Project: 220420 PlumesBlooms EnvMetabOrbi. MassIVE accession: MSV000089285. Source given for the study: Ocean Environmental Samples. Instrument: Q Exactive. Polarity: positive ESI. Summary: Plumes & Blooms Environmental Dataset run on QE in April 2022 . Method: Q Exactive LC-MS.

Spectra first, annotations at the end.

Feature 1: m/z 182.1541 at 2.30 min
79.0546 : 3.1 (C6H7+) | 81.0702 : 64.8 (C6H9+) | 91.0544 : 15.8 (C7H7+ loss of C4H13NO) | 93.0700 : 9.4 (C7H9+ loss of C4H11NO) | 95.0857 : 2.7 (C7H11+ loss of C4H9NO) | 105.0701 : 5.2 (C8H9+ loss of C3H11NO) | 107.0856 : 5.2 (C8H11+ loss of C3H9NO) | 109.1013 : 2.9 (C8H13+ loss of C3H7NO) | 122.0602 : 3.0 | 123.1170 : 51.1 (C9H15+ loss of C2H5NO) | 133.1014 : 47.1 (C10H13+ loss of CH7NO) | 136.0761 : 3.9 | 140.0709 : 7.7 | 151.1120 : 24.4 (C10H15O+ loss of CH5N) | 164.0706 : 5.1 | 164.1069 : 4.0 | 164.1430 : 2.7 (C11H18N+ loss of H2O) | 182.1542 : 100.0 (C11H20NO+ precursor)
Feature 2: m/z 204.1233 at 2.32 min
83.0494 : 12.1 (C5H7O+) | 88.0759 : 16.2 (C4H10NO+) | 97.0650 : 15.2 (C6H9O+) | 109.0650 : 9.1 (C7H9O+ loss of C2H9NO3) | 112.0395 : 10.6 (C5H6NO2+ loss of C4H12O2) | 112.0759 : 12.7 (C6H10NO+ loss of C3H8O3) | 115.0393 : 10.5 (C5H7O3+ loss of C4H11NO) | 126.0916 : 100.0 (C7H12NO+ loss of C2H6O3) | 127.0756 : 10.7 (C7H11O2+ loss of C2H7NO2) | 128.1072 : 18.9 (C7H14NO+ loss of C2H4O3) | 129.0912 : 24.9 (C7H13O2+ loss of C2H5NO2) | 130.0865 : 12.8 (C6H12NO2+ loss of C3H6O2) | 141.0912 : 14.7 (C8H13O2+ loss of CH5NO2) | 144.0658 : 10.8 (C6H10NO3+ loss of C3H8O) | 154.0865 : 81.3 (C8H12NO2+ loss of CH6O2) | 158.1179 : 17.2 (C8H16NO2+ loss of CH2O2) | 169.0862 : 17.4 (C9H13O3+ loss of H2O + NH3) | 172.0607 : 10.7 | 172.0969 : 11.4 (C8H14NO3+ loss of CH4O) | 172.1333 : 9.0 | 186.1126 : 8.9 (C9H16NO3+ loss of H2O) | 204.1226 : 39.1 (C9H18NO4+ precursor)
Feature 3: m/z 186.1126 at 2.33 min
83.0493 : 4.1 (C5H7O+) | 85.0650 : 10.9 (C5H9O+) | 88.0759 : 4.5 (C4H10NO+ loss of C5H6O2) | 93.0701 : 8.9 (C7H9+ loss of C2H7NO3) | 98.0602 : 4.6 (C5H8NO+ loss of C4H8O2) | 109.0649 : 6.9 (C7H9O+ loss of C2H7NO2) | 111.0806 : 65.8 (C7H11O+ loss of C2H5NO2) | 113.0598 : 9.0 (C6H9O2+ loss of C3H7NO) | 126.0551 : 12.4 (C6H8NO2+ loss of C3H8O) | 126.0915 : 17.9 (C7H12NO+ loss of C2H4O2) | 127.0754 : 5.6 (C7H11O2+ loss of C2H5NO) | 137.0599 : 21.4 (C8H9O2+ loss of CH7NO) | 138.0551 : 5.6 (C7H8NO2+ loss of C2H8O) | 144.0655 : 4.3 (C6H10NO3+ loss of C3H6) | 151.0755 : 4.5 (C9H11O2+ loss of H2O + NH3) | 154.0500 : 4.3 | 154.0863 : 5.6 (C8H12NO2+ loss of CH4O) | 155.0705 : 16.4 (C8H11O3+ loss of CH5N) | 158.0815 : 7.3 (C7H12NO3+ loss of C2H4) | 168.0214 : 17.7 | 168.1021 : 97.8 (C9H14NO2+ loss of H2O) | 186.1128 : 100.0 (C9H16NO3+ precursor)

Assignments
1 (182.1541): Ion formula C11H20NO+; adduct and structure open.
2 (204.1233): Ion formula C9H18NO4+; adduct and structure open.
3 (186.1126): Ion formula C9H16NO3+; adduct and structure open.
